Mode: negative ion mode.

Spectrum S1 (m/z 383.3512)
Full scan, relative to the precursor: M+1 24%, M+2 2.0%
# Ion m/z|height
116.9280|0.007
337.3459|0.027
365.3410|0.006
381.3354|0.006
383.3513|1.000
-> The ion is C24H47O3-. Likely class: Fatty Acyls. RT 2.9 min. Energy setting: 35.
Peaks: 337.3459: C23H45O- (CH2O2 lost); 365.3410: C24H45O2- (H2O lost); 383.3513: C24H47O3- precursor

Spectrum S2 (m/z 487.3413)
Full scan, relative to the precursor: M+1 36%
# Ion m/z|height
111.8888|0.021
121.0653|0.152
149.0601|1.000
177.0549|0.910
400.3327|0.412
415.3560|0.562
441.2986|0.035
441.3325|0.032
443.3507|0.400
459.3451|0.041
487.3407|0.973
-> The ion is C30H47O5-. Likely class: Prenol lipids. RT 2.9 min. Energy setting: 35.
Peaks: 121.0653: C8H9O-; 149.0601: C9H9O2-; 177.0549: C10H9O3-; 400.3327: C27H44O2-•; 415.3560: C28H47O2- (C2O3 lost); 443.3507: C29H47O3- (CO2 lost); 459.3451: C29H47O4- (CO lost); 487.3407: C30H47O5- precursor

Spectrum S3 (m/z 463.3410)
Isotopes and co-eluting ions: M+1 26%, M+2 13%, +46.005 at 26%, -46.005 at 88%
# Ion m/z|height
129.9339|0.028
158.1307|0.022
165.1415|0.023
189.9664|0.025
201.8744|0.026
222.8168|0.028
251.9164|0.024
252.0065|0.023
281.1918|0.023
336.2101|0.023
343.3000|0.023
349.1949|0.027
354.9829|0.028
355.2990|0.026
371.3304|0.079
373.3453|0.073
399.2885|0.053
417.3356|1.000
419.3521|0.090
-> The ion is C28H47O5-. RT 3.1 min. Energy setting: 35.
Peaks: 371.3304: C26H43O- (C2H4O4 lost); 373.3453: C26H45O- (C2H2O4 lost); 399.2885: C26H39O3- (C2H8O2 lost); 417.3356: C27H45O3- (CH2O2 lost)

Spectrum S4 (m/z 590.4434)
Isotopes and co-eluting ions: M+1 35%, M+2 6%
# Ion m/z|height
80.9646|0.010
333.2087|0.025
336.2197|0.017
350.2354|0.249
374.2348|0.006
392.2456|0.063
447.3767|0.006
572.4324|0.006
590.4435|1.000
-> The ion is C32H64NO6S-. Likely class: Fatty Acyls. RT 3.1 min. Energy setting: 35.
Peaks: 333.2087: C17H33O4S-; 336.2197: C16H34NO4S-; 350.2354: C17H36NO4S-; 392.2456: C19H38NO5S-; 590.4435: C32H64NO6S- precursor

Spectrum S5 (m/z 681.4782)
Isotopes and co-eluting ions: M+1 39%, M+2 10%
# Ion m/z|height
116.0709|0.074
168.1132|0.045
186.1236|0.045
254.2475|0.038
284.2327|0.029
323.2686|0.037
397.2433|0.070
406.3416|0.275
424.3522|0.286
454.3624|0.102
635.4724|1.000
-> The ion is C36H65N4O8-. RT 3.2 min. Energy setting: 35.
Peaks: 116.0709: C5H10NO2-; 168.1132: C8H14N3O-; 186.1236: C8H16N3O2-; 397.2433: C19H33N4O5-; 406.3416: C24H44N3O2-; 424.3522: C24H46N3O3-; 454.3624: C25H48N3O4-; 635.4724: C35H63N4O6- (CH2O2 lost)

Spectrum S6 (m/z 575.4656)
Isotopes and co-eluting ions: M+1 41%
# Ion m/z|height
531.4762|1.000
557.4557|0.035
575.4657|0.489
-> Ion C36H63O5-, likely [M-H]- of C36H64O5; structure open. RT 3.2 min. Energy setting: 35.
Peaks: 531.4762: C35H63O3- (CO2 lost); 575.4657: C36H63O5- precursor

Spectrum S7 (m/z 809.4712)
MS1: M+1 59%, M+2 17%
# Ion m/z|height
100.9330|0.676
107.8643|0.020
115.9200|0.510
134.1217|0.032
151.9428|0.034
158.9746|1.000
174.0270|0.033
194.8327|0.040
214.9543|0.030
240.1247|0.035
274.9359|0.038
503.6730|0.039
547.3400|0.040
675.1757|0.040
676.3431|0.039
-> Unassigned. RT 3.3 min. Energy setting: 35.

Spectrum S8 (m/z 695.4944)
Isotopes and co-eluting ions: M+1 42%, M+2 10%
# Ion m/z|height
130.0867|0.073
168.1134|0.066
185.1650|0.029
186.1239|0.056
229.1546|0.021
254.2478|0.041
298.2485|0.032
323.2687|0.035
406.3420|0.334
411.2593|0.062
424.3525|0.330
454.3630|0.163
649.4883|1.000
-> The ion is C37H67N4O8-. RT 3.3 min. Energy setting: 35.
Peaks: 130.0867: C6H12NO2-; 168.1134: C8H14N3O-; 186.1239: C8H16N3O2-; 254.2478: C16H32NO-; 406.3420: C24H44N3O2-; 411.2593: C20H35N4O5-; 424.3525: C24H46N3O3-; 454.3630: C25H48N3O4-; 649.4883: C36H65N4O6- (CH2O2 lost)

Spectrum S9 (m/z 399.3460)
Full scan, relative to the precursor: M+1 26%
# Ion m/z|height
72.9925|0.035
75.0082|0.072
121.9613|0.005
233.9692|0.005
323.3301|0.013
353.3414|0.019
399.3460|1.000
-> The ion is C24H47O4-. RT 3.4 min. Energy setting: 35.
Peaks: 72.9925: C2HO3-; 75.0082: C2H3O3-; 323.3301: C22H43O- (C2H4O3 lost); 353.3414: C23H45O2- (CH2O2 lost); 399.3460: C24H47O4- precursor

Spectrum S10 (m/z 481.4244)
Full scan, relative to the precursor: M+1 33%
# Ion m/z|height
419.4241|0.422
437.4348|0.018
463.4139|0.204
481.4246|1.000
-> Ion C30H57O4-, likely [M-H]- of C30H58O4; structure open. Likely class: Fatty Acyls. RT 3.4 min. Energy setting: 35.
Peaks: 419.4241: C29H55O- (CH2O3 lost); 437.4348: C29H57O2- (CO2 lost); 463.4139: C30H55O3- (H2O lost); 481.4246: C30H57O4- precursor

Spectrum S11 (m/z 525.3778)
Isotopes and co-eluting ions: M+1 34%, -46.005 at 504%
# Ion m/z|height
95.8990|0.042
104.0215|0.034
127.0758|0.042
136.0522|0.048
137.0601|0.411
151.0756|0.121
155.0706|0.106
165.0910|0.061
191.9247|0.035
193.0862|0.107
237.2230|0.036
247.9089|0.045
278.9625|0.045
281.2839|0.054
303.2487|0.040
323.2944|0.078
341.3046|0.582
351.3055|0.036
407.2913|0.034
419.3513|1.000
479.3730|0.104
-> The ion is C30H53O7-. RT 3.4 min. Energy setting: 35.
Peaks: 127.0758: C7H11O2-; 137.0601: C8H9O2-; 151.0756: C9H11O2-; 155.0706: C8H11O3-; 165.0910: C10H13O2-; 193.0862: C11H13O3-; 281.2839: C19H37O-; 323.2944: C21H39O2-; 341.3046: C21H41O3-; 419.3513: C27H47O3-; 479.3730: C29H51O5- (CH2O2 lost)

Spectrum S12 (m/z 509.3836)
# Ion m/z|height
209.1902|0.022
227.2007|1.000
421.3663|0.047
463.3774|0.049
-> The ion is C30H53O6-. RT 3.4 min. Energy setting: 35.
Peaks: 227.2007: C14H27O2-; 421.3663: C27H49O3- (C3H4O3 lost); 463.3774: C29H51O4- (CH2O2 lost)

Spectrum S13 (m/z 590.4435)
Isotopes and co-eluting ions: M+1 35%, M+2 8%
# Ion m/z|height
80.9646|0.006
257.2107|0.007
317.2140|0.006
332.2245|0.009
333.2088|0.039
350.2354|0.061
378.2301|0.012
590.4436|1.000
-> The ion is C32H64NO6S-. Likely class: Fatty Acyls. RT 3.5 min. Energy setting: 35.
Peaks: 80.9646: HO3S-; 257.2107: C15H29O3-; 317.2140: C17H33O3S-; 332.2245: C17H34NO3S-; 333.2088: C17H33O4S-; 350.2354: C17H36NO4S-; 378.2301: C18H36NO5S-; 590.4436: C32H64NO6S- precursor

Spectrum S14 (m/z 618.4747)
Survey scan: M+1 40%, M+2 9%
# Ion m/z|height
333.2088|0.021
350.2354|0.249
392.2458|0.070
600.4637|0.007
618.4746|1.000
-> The ion is C34H68NO6S-. Likely class: Fatty Acyls. RT 3.8 min. Energy setting: 35.
Peaks: 333.2088: C17H33O4S-; 350.2354: C17H36NO4S-; 392.2458: C19H38NO5S-; 618.4746: C34H68NO6S- precursor

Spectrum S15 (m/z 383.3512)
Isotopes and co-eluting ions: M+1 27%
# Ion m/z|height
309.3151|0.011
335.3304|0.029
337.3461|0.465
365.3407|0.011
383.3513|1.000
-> The ion is C24H47O3-. Likely class: Fatty Acyls. RT 3.9 min. Energy setting: 35.
Peaks: 335.3304: C23H43O- (CH4O2 lost); 337.3461: C23H45O- (CH2O2 lost); 383.3513: C24H47O3- precursor

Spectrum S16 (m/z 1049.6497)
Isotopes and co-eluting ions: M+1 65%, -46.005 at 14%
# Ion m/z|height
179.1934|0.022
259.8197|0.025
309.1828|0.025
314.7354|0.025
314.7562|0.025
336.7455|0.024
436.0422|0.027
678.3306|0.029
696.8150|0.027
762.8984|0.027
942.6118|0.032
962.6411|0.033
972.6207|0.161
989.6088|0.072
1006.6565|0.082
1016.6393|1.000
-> Not annotated. RT 4.0 min. Energy setting: 35.

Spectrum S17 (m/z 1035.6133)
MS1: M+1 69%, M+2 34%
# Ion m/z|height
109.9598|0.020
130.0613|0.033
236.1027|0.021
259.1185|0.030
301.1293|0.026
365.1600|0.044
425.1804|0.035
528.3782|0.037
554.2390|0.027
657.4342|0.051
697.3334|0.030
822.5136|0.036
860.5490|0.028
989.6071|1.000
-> Not annotated. RT 4.0 min. Energy setting: 35.

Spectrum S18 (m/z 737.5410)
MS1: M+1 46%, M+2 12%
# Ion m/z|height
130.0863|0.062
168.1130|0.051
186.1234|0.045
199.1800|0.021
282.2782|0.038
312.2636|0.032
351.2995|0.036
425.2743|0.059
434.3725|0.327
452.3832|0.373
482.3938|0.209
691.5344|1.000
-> The ion is C40H73N4O8-. RT 4.3 min. Energy setting: 35.
Peaks: 130.0863: C6H12NO2-; 168.1130: C8H14N3O-; 186.1234: C8H16N3O2-; 425.2743: C21H37N4O5-; 434.3725: C26H48N3O2-; 452.3832: C26H50N3O3-; 482.3938: C27H52N3O4-; 691.5344: C39H71N4O6- (CH2O2 lost)

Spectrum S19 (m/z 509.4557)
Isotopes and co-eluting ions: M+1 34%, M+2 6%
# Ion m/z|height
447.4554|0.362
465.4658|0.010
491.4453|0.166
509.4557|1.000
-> Ion C32H61O4-, likely [M-H]- of C32H62O4; structure open. Likely class: Fatty Acyls. RT 4.3 min. Energy setting: 35.
Chance of each structure for C32H62O4 [M-H]-: dotriacontanedioic acid, O=C(O)CCCCCCCCCCCCCCCCCCCCCCCCCCCCCCC(=O)O: 30%; 15,16-dimethyltriacontanedioic acid, CC(CCCCCCCCCCCCCC(=O)O)C(C)CCCCCCCCCCCCCC(=O)O: 4%; none of these: 66%
Peaks: 447.4554: C31H59O- (CH2O3 lost); 491.4453: C32H59O3- (H2O lost); 509.4557: C32H61O4- precursor

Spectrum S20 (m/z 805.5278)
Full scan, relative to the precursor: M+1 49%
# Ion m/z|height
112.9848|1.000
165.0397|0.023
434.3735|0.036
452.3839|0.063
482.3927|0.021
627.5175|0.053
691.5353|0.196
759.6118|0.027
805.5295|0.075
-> The ion is C41H74N4NaO10-. This ion alone may not settle the call. RT 4.3 min. Energy setting: 35.
Peaks: 112.9848: C2H2NaO4-; 691.5353: C39H71N4O6-; 805.5295: C41H74N4NaO10- precursor

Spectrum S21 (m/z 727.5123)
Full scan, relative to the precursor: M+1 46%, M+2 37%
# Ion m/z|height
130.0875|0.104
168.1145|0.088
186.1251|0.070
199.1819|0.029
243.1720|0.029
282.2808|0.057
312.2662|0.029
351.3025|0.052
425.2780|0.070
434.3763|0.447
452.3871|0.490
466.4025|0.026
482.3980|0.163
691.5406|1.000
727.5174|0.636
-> Unassigned. RT 4.4 min. Energy setting: 35.

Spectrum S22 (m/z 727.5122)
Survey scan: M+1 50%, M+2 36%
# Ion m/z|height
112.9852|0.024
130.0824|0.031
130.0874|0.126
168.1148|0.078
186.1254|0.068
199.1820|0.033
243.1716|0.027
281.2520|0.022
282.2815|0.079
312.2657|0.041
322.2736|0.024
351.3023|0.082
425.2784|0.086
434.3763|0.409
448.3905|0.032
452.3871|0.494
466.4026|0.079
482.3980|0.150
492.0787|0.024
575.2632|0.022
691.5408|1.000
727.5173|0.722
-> Unknown. RT 4.4 min. Energy setting: 35.

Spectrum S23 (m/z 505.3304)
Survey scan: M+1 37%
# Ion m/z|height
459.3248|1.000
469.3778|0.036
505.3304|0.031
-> The ion is C33H45O4-. RT 4.7 min. Energy setting: 35.
Peaks: 459.3248: C32H43O2- (CH2O2 lost); 505.3304: C33H45O4- precursor

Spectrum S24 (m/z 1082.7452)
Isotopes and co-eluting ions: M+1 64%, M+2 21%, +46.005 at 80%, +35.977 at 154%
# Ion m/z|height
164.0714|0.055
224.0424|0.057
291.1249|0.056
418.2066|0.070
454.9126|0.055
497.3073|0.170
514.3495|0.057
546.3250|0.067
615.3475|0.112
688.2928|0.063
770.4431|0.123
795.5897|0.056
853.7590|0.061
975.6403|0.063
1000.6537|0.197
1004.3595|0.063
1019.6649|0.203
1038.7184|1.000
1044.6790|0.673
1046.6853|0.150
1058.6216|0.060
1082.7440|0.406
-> Not annotated. RT 4.8 min. Energy setting: 35.

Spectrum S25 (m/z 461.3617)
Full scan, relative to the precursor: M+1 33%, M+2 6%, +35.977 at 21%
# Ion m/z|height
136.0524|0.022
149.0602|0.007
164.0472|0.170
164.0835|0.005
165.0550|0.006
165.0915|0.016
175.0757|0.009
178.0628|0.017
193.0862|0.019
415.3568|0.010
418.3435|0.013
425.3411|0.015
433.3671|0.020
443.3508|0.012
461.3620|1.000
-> The ion is C29H49O4-. RT 4.9 min. Energy setting: 35.
Peaks: 136.0524: C8H8O2-•; 164.0472: C9H8O3-•; 165.0915: C10H13O2-; 175.0757: C11H11O2-; 193.0862: C11H13O3-; 415.3568: C28H47O2- (CH2O2 lost); 425.3411: C29H45O2- (2 H2O lost); 433.3671: C28H49O3- (CO lost); 443.3508: C29H47O3- (H2O lost); 461.3620: C29H49O4- precursor

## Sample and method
Organism: Homo sapiens
Mass spectrometer: Obitrap ID-X Tribrid
Method: HILIC, negative ESI, metabolomics
Clinical group: deceased body donor
Time: 872 days post-mortem
Material: tibial bone
Decomposition stage: Skeletonised
Project: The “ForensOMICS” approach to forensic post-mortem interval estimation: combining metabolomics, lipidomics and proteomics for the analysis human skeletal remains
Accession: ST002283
